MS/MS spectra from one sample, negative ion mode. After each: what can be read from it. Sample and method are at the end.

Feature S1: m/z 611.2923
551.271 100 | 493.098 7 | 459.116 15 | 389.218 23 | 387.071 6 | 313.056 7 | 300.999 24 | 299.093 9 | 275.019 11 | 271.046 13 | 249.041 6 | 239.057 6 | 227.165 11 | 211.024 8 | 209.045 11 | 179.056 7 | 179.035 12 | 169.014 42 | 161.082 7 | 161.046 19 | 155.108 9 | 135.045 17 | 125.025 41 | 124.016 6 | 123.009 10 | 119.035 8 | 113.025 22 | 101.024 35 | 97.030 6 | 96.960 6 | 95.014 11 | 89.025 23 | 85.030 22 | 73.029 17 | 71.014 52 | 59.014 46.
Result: Composition C27H47O15-; not identified further. Confidence 0.99. Energy setting: 27.5.
Annotated peaks: 59.014: C2H3O2-; 71.014: C3H3O2-; 73.029: C3H5O2-; 85.030: C4H5O2-; 89.025: C3H5O3-; 95.014: C5H3O2-; 97.030: C5H5O2-; 101.024: C4H5O3-; 113.025: C5H5O3-; 119.035: C4H7O4-; 125.025: C6H5O3-; 135.045: C8H7O2-; 155.108: C9H15O2-; 161.046: C6H9O5-; 161.082: C7H13O4-; 169.014: C7H5O5-; 179.035: C9H7O4-; 179.056: C6H11O6-; 209.045: C10H9O5-; 211.024: C9H7O6-; 227.165: C13H23O3-; 239.057: C11H11O6-; 249.041: C12H9O6-; 271.046: C11H11O8-; 299.093: C17H15O5-; 313.056: C13H13O9-; 389.218: C19H33O8-; 551.271: C25H43O13-

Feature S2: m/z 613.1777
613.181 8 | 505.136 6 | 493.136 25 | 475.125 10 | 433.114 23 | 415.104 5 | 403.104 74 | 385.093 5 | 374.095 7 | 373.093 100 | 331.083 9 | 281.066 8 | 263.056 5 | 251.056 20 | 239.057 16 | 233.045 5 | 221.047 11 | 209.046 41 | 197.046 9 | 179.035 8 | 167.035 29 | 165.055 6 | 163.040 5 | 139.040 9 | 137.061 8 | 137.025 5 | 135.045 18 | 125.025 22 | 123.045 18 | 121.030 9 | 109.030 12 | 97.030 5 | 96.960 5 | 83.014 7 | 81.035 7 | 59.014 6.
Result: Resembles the [M-H]- spectrum of 1-[2,4,6-Trihydroxy-3,5-bis(beta-D-glucopyranosyl)phenyl]-3-phenyl-1-propanone (O=C(CCc1ccccc1)c1c(O)c(C2OC(CO)C(O)C(O)C2O)c(O)c(C2OC(CO)C(O)C(O)C2O)c1O, m/z 581.1876); the precursor differs by +O2. (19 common, 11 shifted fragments) Likely C27H34O16, observed as [M-H]-. Probably two more oxygens; the site is not known. Treat the relationship as a lead only. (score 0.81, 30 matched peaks). Energy setting: 27.5.
Annotated peaks: 81.035: C5H5O-; 83.014: C4H3O2-; 97.030: C5H5O2-; 109.030: C6H5O2-; 121.030: C7H5O2-; 123.045: C7H7O2-; 125.025: C6H5O3-; 135.045: C8H7O2-; 137.025: C7H5O3-; 137.061: C8H9O2-; 139.040: C7H7O3-; 165.055: C9H9O3-; 167.035: C8H7O4-; 179.035: C9H7O4-; 197.046: C9H9O5-; 209.046: C10H9O5-; 239.057: C11H11O6-; 331.083: C17H15O7-; 373.093: C19H17O8-; 385.093: C20H17O8-; 403.104: C20H19O9-; 415.104: C21H19O9-; 433.114: C21H21O10-; 475.125: C23H23O11-; 493.136: C23H25O12-; 505.136: C24H25O12-; 613.181: C27H33O16- precursor

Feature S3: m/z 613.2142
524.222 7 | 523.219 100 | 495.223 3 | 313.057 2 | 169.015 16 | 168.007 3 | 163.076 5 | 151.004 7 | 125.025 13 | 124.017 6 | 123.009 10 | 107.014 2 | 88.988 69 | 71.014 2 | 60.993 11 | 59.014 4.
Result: Tentative composition C28H37O15-. Confidence 0.81. Energy setting: 27.5.
Annotated peaks: 59.014: C2H3O2-; 60.993: CHO3-; 88.988: C2HO4-; 125.025: C6H5O3-; 163.076: C10H11O2-; 169.015: C7H5O5-; 523.219: C26H35O11-

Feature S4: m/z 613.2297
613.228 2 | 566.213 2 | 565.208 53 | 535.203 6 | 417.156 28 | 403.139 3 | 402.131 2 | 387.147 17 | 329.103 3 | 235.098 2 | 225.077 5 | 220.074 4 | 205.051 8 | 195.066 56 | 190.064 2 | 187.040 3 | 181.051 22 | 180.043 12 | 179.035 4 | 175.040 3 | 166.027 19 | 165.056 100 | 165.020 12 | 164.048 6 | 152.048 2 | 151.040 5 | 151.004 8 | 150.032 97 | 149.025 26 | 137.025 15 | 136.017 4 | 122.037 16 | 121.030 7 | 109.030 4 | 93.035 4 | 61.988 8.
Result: Composition C32H37O12-; not identified further. Class: Furanoid lignans. Confidence 1.00. Energy setting: 27.5.
Annotated peaks: 121.030: C7H5O2-; 122.037: C7H6O2-•; 137.025: C7H5O3-; 149.025: C8H5O3-; 150.032: C8H6O3-•; 151.040: C8H7O3-; 165.020: C8H5O4-; 165.056: C9H9O3-; 166.027: C8H6O4-•; 180.043: C9H8O4-•; 181.051: C9H9O4-; 195.066: C10H11O4-; 205.051: C11H9O4-; 225.077: C11H13O5-; 387.147: C21H23O7-; 417.156: C22H25O8-; 565.208: C31H33O10-; 613.228: C32H37O12- precursor

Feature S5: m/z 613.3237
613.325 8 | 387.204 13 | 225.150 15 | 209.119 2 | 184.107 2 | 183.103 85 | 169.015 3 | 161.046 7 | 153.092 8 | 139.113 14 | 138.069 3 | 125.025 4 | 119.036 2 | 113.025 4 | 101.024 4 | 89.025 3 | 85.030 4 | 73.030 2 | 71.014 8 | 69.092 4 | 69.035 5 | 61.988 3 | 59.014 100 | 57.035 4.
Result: C31H49O12-; most likely C31H50O12 as [M-H]-. No structure assigned. Confidence 0.91. Energy setting: 27.5.
Annotated peaks: 59.014: C2H3O2-; 69.035: C4H5O-; 71.014: C3H3O2-; 139.113: C9H15O-; 153.092: C9H13O2-; 161.046: C6H9O5-; 183.103: C10H15O3-; 225.150: C13H21O3-; 387.204: C19H31O8-; 613.325: C31H49O12- precursor

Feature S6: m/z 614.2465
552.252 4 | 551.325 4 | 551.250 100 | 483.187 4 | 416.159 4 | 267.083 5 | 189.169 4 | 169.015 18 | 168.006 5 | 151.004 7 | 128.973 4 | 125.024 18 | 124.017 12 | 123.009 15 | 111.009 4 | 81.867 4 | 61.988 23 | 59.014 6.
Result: Unassigned. Energy setting: 27.5.

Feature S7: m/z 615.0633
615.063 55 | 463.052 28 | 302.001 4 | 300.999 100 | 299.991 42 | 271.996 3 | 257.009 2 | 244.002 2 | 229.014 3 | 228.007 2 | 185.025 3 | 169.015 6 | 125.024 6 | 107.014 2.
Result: C27H19O17-; most likely C27H20O17 as [M-H]-. No structure assigned. Class: Tannins. Confidence 1.00. Energy setting: 27.5.
Annotated peaks: 125.024: C6H5O3-; 169.015: C7H5O5-; 463.052: C20H15O13-; 615.063: C27H19O17- precursor

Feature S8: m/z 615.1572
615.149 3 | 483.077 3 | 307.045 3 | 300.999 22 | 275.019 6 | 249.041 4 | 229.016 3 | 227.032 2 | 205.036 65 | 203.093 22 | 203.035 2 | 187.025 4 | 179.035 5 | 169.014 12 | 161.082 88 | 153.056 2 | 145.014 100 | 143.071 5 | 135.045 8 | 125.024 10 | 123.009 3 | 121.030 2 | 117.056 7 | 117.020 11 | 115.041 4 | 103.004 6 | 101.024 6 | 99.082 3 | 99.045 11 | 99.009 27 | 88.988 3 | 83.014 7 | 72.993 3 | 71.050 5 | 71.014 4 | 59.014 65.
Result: Tentative composition C26H31O17-. Confidence 0.84. Energy setting: 27.5.
Annotated peaks: 59.014: C2H3O2-; 71.050: C4H7O-; 83.014: C4H3O2-; 99.009: C4H3O3-; 99.045: C5H7O2-; 101.024: C4H5O3-; 103.004: C3H3O4-; 117.020: C4H5O4-; 117.056: C5H9O3-; 125.024: C6H5O3-; 135.045: C8H7O2-; 143.071: C7H11O3-; 145.014: C5H5O5-; 161.082: C7H13O4-; 169.014: C7H5O5-; 179.035: C9H7O4-; 187.025: C7H7O6-; 203.093: C9H15O5-; 205.036: C7H9O7-; 275.019: C13H7O7-

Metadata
Organism listed for the study: Stachyurus yunnanensis
Mass spectrometer: Q Exactive
Study: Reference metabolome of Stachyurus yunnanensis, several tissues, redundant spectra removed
